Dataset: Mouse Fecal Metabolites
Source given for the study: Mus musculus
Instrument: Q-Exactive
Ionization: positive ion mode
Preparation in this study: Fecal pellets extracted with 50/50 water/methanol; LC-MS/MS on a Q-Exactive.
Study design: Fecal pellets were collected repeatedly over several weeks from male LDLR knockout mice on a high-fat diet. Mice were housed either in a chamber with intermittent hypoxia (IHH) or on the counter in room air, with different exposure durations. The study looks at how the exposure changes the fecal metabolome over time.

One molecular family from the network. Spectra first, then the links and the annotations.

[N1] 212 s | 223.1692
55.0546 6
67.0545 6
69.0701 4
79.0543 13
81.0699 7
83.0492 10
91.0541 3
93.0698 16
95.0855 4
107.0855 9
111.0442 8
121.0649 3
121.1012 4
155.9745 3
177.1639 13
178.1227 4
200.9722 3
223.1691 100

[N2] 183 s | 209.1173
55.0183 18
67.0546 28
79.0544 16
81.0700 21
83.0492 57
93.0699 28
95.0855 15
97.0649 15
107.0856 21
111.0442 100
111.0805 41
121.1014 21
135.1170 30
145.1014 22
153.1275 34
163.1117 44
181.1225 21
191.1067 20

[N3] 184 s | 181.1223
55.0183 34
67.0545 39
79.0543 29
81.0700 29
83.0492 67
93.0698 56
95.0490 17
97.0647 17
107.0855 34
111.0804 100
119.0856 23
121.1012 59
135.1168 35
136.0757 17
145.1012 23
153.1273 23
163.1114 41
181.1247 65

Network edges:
N2 vs N3: delta m/z 27.9950, +CO
N1 vs N3: delta m/z 42.0469, +C3H6

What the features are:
N3: The precursor loses H2O (water) to 163.1114, CH2O2 (formic acid (or H2O + CO)) to 135.1168, C4H8O2 (C4H8O2) to 93.0698. Level 3: C11H16O2 | [M+H]+ | Dihydroactinidiolide or isomer | CC1(C)CCCC2(C)OC(=O)C=C12
N2: Composition C12H17O3+; not identified further.
N1: Ion C14H23O2+, likely [M+H]+ of C14H22O2; structure open.
